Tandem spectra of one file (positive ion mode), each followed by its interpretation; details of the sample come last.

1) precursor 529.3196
142.122 : 999 [C8H16NO+] / 200.127 : 799 [C10H18NO3+]
485.330 : 661 [C24H45N4O6+ (CO2 lost)] / 269.184 : 624 [C14H25N2O3+]
100.111 : 621 [C6H14N+] / 327.190 : 415 [C16H27N2O5+]
210.148 : 388 [C12H20NO2+] / 126.091 : 384 [C7H12NO+]
385.316 : 381 / 168.101 : 188 [C9H14NO2+]
529.319 : 175 [C25H45N4O8+ (precursor)] / 159.148 : 169 [C8H19N2O+]
95.049 : 153 [C6H7O+] / 228.158 : 153 [C12H22NO3+]
Call: C25H45N4O8+; most likely C25H44N4O8 as [M+H]+. No structure assigned. Retention 287 s.

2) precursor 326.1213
196.096 : 999 [C10H14NO3+] / 117.054 : 512 [C5H9O3+]
222.075 : 475 [C11H12NO4+] / 164.069 : 347 [C9H10NO2+]
112.111 : 214 [C7H14N+] / 178.085 : 191 [C10H12NO2+]
309.132 : 181 / 291.121 : 180
308.149 : 156 / 308.112 : 107 [C15H18NO6+ (H2O lost)]
326.123 : 101 [C15H20NO7+ (precursor)] / 208.059 : 97 [C10H10NO4+]
131.069 : 95 [C6H11O3+] / 263.126 : 92
Call: C15H20NO7+; most likely C15H19NO7 as [M+H]+. No structure assigned. Retention 288 s.

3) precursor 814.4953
89.059 : 999 [C4H9O2+] / 133.085 : 801 [C6H13O3+]
177.111 : 256 [C8H17O4+] / 87.044 : 174 [C4H7O2+]
101.059 : 94 [C5H9O2+] / 145.085 : 51 [C7H13O3+]
131.070 : 44 [C6H11O3+] / 99.044 : 35
221.137 : 33 / 283.174 : 29
239.147 : 29 / 107.070 : 26
215.126 : 25 / 175.096 : 25
Call: C35H76NO19+; most likely C35H72O19 as [M+NH4]+. No structure assigned. Retention 282 s.
Ranked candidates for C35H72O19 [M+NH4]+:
  0.08 OCCOCCOCCOCCOCCOCCOCCOCCOCCOCCOCCOCCOCCOCCOCCOCCOCC(O)CO (in silico)
  0.05 OCCOCCOCCOCCOCC(COCCOCCOCCO)(COCCOCCOCCOCCO)COCCOCCOCCOCCO
  0.87 other

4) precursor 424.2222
406.212 : 999 [C23H33ClNO3+ (H2O lost)] / 424.224 : 227 [C23H35ClNO4+ (precursor)]
152.070 : 191 [C8H10NO2+] / 234.148 : 183 [C14H20NO2+]
388.203 : 88 / 126.054 : 78 [C6H8NO2+]
91.054 : 54 [C7H7+] / 125.059 : 52 [C7H9O2+]
93.069 : 36 / 216.137 : 34
166.085 : 33 / 79.054 : 33
264.194 : 32 / 127.030 : 31
Call: C23H35ClNO4+; most likely C23H34ClNO4 as [M+H]+. No structure assigned. Retention 296 s.

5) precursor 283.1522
163.111 : 999 [C11H15O+] / 283.153 : 994 [C15H23O5+ (precursor)]
209.080 : 862 [C11H13O4+ (C4H10O lost)] / 265.142 : 693 [C15H21O4+ (H2O lost)]
163.074 : 517 [C10H11O2+] / 99.043 : 511 [C5H7O2+]
247.131 : 466 [C15H19O3+ (2 H2O lost)] / 181.085 : 451 [C10H13O3+]
205.085 : 385 [C12H13O3+ (C3H10O2 lost)] / 219.101 : 379 [C13H15O3+ (C2H8O2 lost)]
265.106 : 369 / 237.110 : 330 [C13H17O4+ (C2H6O lost)]
177.090 : 324 [C11H13O2+] / 135.079 : 320 [C9H11O+]
Call: Composition C15H23O5+; not identified further. Retention 298 s.

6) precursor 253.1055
139.038 : 999 [C7H7O3+] / 253.105 : 577 [C13H17O5+ (precursor)]
175.074 : 570 [C11H11O2+ (C2H6O3 lost)] / 193.085 : 559 [C11H13O3+ (C2H4O2 lost)]
147.080 : 498 [C10H11O+] / 235.131 : 489
119.085 : 375 [C9H11+] / 207.100 : 356 [C12H15O3+ (CH2O2 lost)]
221.079 : 325 [C12H13O4+ (CH4O lost)] / 217.121 : 309
175.111 : 294 [C12H15O+ (CH2O4 lost)] / 151.074 : 279 [C9H11O2+]
235.095 : 241 [C13H15O4+ (H2O lost)] / 179.069 : 240 [C10H11O3+ (C3H6O2 lost)]
Call: Composition C13H17O5+; not identified further. Retention 287 s.

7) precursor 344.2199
344.220 : 999 [C21H30NO3+ (precursor)] / 300.230 : 453 [C20H30NO+ (CO2 lost)]
177.150 : 171 [C12H19N+•] / 202.158 : 168 [C14H20N+]
162.127 : 54 [C11H16N+] / 176.142 : 37 [C12H18N+]
282.220 : 36 [C20H28N+ (CH2O3 lost)] / 229.181 : 32
214.158 : 22 [C15H20N+] / 164.142 : 21 [C11H18N+]
137.095 : 21 [C9H13O+] / 256.204 : 19 [C18H26N+ (C3H4O3 lost)]
309.131 : 18 / 272.199 : 13
Call: C21H30NO3+; most likely C21H29NO3 as [M+H]+. No structure assigned. Class: Pyridines and derivatives. Retention 283 s.
Ranked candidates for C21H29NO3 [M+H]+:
  0.30 CCc1cc(CCC2(C3CCCC3)CC(=O)CC(=O)O2)cc(CC)n1
  0.70 other

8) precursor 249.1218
204.101 : 999 [C12H14NO2+ (CH3NO lost)] / 190.085 : 733 [C11H12NO2+ (C2H5NO lost)]
232.095 : 169 [C13H14NO3+ (NH3 lost)] / 249.121 : 114 [C13H17N2O3+ (precursor)]
189.065 : 26 / 162.090 : 25
Call: C13H17N2O3+; most likely C13H16N2O3 as [M+H]+. No structure assigned. Retention 285 s.
Ranked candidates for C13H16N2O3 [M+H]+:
  0.30 2-(5-methoxy-1,3-dimethyl-2-oxoindol-3-yl)acetamide, COc1ccc2c(c1)C(C)(CC(N)=O)C(=O)N2C
  0.70 other

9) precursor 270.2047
134.080 : 999 [C5H12NO3+] / 202.142 : 667 [C10H20NO3+ (C5H8 lost)]
101.059 : 641 [C5H9O2+] / 130.085 : 501 [C6H12NO2+]
102.054 : 490 [C4H8NO2+] / 210.111 : 308
238.106 : 265 / 270.205 : 247 [C15H28NO3+ (precursor)]
252.123 : 194 / 253.105 : 161
224.099 : 130 / 235.095 : 126
196.094 : 112 / 224.129 : 106
Call: Composition C15H28NO3+; not identified further. Retention 290 s.

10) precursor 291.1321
291.133 : 999 [C15H19N2O4+ (precursor)] / 120.080 : 579 [C8H10N+]
180.101 : 269 [C10H14NO2+] / 231.113 : 261
228.101 : 252 [C14H14NO2+ (CH5NO2 lost)] / 273.121 : 236 [C15H17N2O3+ (H2O lost)]
245.127 : 182 [C14H17N2O2+ (CH2O2 lost)] / 274.106 : 139 [C15H16NO4+ (NH3 lost)]
124.075 : 132 [C7H10NO+] / 84.044 : 124 [C4H6NO+]
246.111 : 122 [C14H16NO3+ (CH3NO lost)] / 138.090 : 91 [C8H12NO+]
243.112 : 85 [C14H15N2O2+ (CH4O2 lost)] / 154.049 : 84 [C7H8NO3+]
Call: Composition C15H19N2O4+; not identified further. Class: Carboxylic acids and derivatives. Retention 298 s.

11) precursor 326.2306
141.090 : 999 [C8H13O2+] / 81.070 : 462 [C6H9+]
326.233 : 434 [C18H32NO4+ (precursor)] / 109.064 : 430 [C7H9O+]
131.069 : 388 [C6H11O3+] / 99.080 : 260 [C6H11O+]
101.059 : 138 [C5H9O2+] / 258.168 : 113 [C13H24NO4+ (C5H8 lost)]
118.086 : 88 [C5H12NO2+] / 145.085 : 78 [C7H13O3+]
130.085 : 65 [C6H12NO2+] / 186.148 : 45 [C10H20NO2+]
309.132 : 37 / 79.054 : 32
Call: Composition C18H32NO4+; not identified further. Retention 299 s.

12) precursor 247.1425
202.121 : 999 [C13H16NO+ (CH3NO lost)] / 247.144 : 594 [C14H19N2O2+ (precursor)]
230.116 : 318 [C14H16NO2+ (NH3 lost)] / 174.090 : 143 [C11H12NO+ (C3H7NO lost)]
174.127 : 117 [C12H16N+ (C2H3NO2 lost)] / 212.106 : 86 [C14H14NO+ (H2O + NH3 lost)]
159.116 : 43 [C12H15+ (C2H4N2O2 lost)] / 187.111 : 42 [C13H15O+ (CH4N2O lost)]
176.106 : 40 [C11H14NO+ (C3H5NO lost)] / 200.093 : 38
188.106 : 32 / 229.133 : 31
184.111 : 31 / 218.103 : 30
Call: Composition C14H19N2O2+; not identified further. Retention 287 s.

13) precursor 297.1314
279.121 : 999 [C15H19O5+ (H2O lost)] / 233.116 : 848 [C14H17O3+ (CH2O2 + H2O lost)]
297.131 : 821 [C15H21O6+ (precursor)] / 219.100 : 662 [C13H15O3+ (C2H6O3 lost)]
261.111 : 656 [C15H17O4+ (2 H2O lost)] / 191.105 : 521 [C12H15O2+]
215.105 : 516 [C14H15O2+ (CH6O4 lost)] / 173.095 : 500 [C12H13O+]
251.126 : 457 [C14H19O4+ (CH2O2 lost)] / 205.121 : 430 [C13H17O2+ (C2H4O4 lost)]
201.090 : 411 [C13H13O2+ (C2H8O4 lost)] / 145.100 : 381 [C11H13+]
107.085 : 352 [C8H11+] / 177.090 : 349 [C11H13O2+]
Call: C15H21O6+; most likely C15H20O6 as [M+H]+. No structure assigned. Retention 291 s.

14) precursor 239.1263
221.116 : 999 [C13H17O3+ (H2O lost)] / 161.095 : 918 [C11H13O+ (C2H6O3 lost)]
203.105 : 677 [C13H15O2+ (2 H2O lost)] / 239.125 : 574 [C13H19O4+ (precursor)]
179.105 : 305 [C11H15O2+ (C2H4O2 lost)] / 193.121 : 301 [C12H17O2+ (CH2O2 lost)]
137.095 : 290 [C9H13O+] / 175.111 : 251 [C12H15O+ (CH2O2 + H2O lost)]
85.028 : 245 [C4H5O2+] / 109.101 : 238 [C8H13+]
123.080 : 237 [C8H11O+] / 133.100 : 231 [C10H13+]
137.059 : 187 [C8H9O2+] / 119.085 : 160 [C9H11+]
Call: C13H19O4+; most likely C13H18O4 as [M+H]+. No structure assigned. Retention 298 s.

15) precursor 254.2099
254.210 : 999 [C15H28NO2+ (precursor)] / 101.059 : 871 [C5H9O2+]
118.085 : 834 [C5H12NO2+] / 186.148 : 571 [C10H20NO2+ (C5H8 lost)]
154.122 : 178 [C9H16NO+] / 84.080 : 132 [C5H10N+]
184.132 : 124 [C10H18NO2+ (C5H10 lost)] / 130.086 : 111 [C6H12NO2+]
86.060 : 85 [C4H8NO+] / 236.126 : 70
98.060 : 44 [C5H8NO+] / 123.116 : 42 [C9H15+]
116.070 : 41 [C5H10NO2+] / 151.111 : 39 [C10H15O+]
Call: Composition C15H28NO2+; not identified further. Retention 290 s.

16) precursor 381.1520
381.151 : 999 [C19H25O8+ (precursor)] / 317.137 : 385 [C18H21O5+ (CH2O2 + H2O lost)]
363.143 : 359 / 345.132 : 292 [C19H21O6+ (2 H2O lost)]
271.132 : 271 [C17H19O3+] / 335.148 : 256 [C18H23O6+ (CH2O2 lost)]
229.121 : 244 [C15H17O2+] / 257.116 : 227 [C16H17O3+]
299.126 : 225 [C18H19O4+ (CH6O4 lost)] / 243.136 : 201 [C16H19O2+]
173.095 : 192 [C12H13O+] / 345.169 : 184
109.064 : 182 [C7H9O+] / 135.080 : 173 [C9H11O+]
Call: C19H25O8+; most likely C19H24O8 as [M+H]+. No structure assigned. Retention 300 s.

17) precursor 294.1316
294.132 : 999 [C15H20NO5+ (precursor)] / 276.121 : 901 [C15H18NO4+ (H2O lost)]
150.090 : 526 [C9H12NO+] / 258.111 : 501 [C15H16NO3+ (2 H2O lost)]
230.116 : 134 [C14H16NO2+ (CH2O2 + H2O lost)] / 138.090 : 128 [C8H12NO+]
248.126 : 93 [C14H18NO3+ (CH2O2 lost)] / 166.122 : 93 [C10H16NO+]
139.038 : 83 [C7H7O3+] / 202.121 : 78 [C13H16NO+ (C2H4O4 lost)]
234.111 : 56 [C13H16NO3+ (C2H4O2 lost)] / 120.080 : 51 [C8H10N+]
220.095 : 40 [C12H14NO3+ (C3H6O2 lost)] / 276.156 : 40
Call: C15H20NO5+; most likely C15H19NO5 as [M+H]+. No structure assigned. Retention 288 s.

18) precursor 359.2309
359.231 : 999 [C21H31N2O3+ (precursor)] / 205.132 : 663 [C12H17N2O+]
149.095 : 224 [C10H13O+] / 161.095 : 207 [C11H13O+]
133.100 : 181 [C10H13+] / 135.080 : 174 [C9H11O+]
164.106 : 164 [C10H14NO+] / 122.096 : 150 [C8H12N+]
107.085 : 140 [C8H11+] / 176.106 : 124 [C11H14NO+]
196.132 : 110 [C11H18NO2+] / 85.039 : 93 [C3H5N2O+]
146.096 : 85 [C10H12N+] / 105.069 : 77 [C8H9+]
Call: Composition C21H31N2O3+; not identified further. Retention 281 s.

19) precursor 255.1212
177.090 : 999 [C11H13O2+ (C2H6O3 lost)] / 191.105 : 612 [C12H15O2+ (CH2O2 + H2O lost)]
205.085 : 517 [C12H13O3+ (CH6O2 lost)] / 159.079 : 509 [C11H11O+ (C2H8O4 lost)]
237.110 : 495 [C13H17O4+ (H2O lost)] / 223.095 : 414 [C12H15O4+ (CH4O lost)]
195.100 : 396 [C11H15O3+ (C2H4O2 lost)] / 131.085 : 394 [C10H11+]
163.074 : 367 [C10H11O2+ (C3H8O3 lost)] / 117.069 : 313 [C9H9+]
209.116 : 300 [C12H17O3+ (CH2O2 lost)] / 149.095 : 265 [C10H13O+]
135.079 : 254 [C9H11O+] / 161.095 : 239 [C11H13O+ (C2H6O4 lost)]
Call: C13H19O5+; most likely C13H18O5 as [M+H]+. No structure assigned. Retention 298 s.

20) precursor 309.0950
277.069 : 999 [C14H13O6+ (CH4O lost)] / 235.059 : 399 [C12H11O5+ (C3H6O2 lost)]
259.058 : 358 [C14H11O5+ (CH6O2 lost)] / 217.048 : 275 [C12H9O4+ (C3H8O3 lost)]
309.095 : 217 [C15H17O7+ (precursor)] / 291.085 : 135 [C15H15O6+ (H2O lost)]
117.054 : 122 [C5H9O3+] / 149.059 : 107 [C9H9O2+]
295.079 : 93 [C14H15O7+ (CH2 lost)] / 175.038 : 91 [C10H7O3+]
223.059 : 87 [C11H11O5+ (C4H6O2 lost)] / 189.053 : 85 [C11H9O3+]
249.074 : 63 [C13H13O5+ (C2H4O2 lost)] / 231.063 : 62 [C13H11O4+ (C2H6O3 lost)]
Call: Composition C15H17O7+; not identified further. Retention 284 s.

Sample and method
Source given for the study: environmental samples
Instrument: Q Exactive
Preparation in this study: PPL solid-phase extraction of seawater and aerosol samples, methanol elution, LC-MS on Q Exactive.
Time: bloom 3
Extract: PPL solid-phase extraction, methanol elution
Material: seawater dissolved organic matter
Dataset: IIN - MART2018 Sea Spray Aerosol
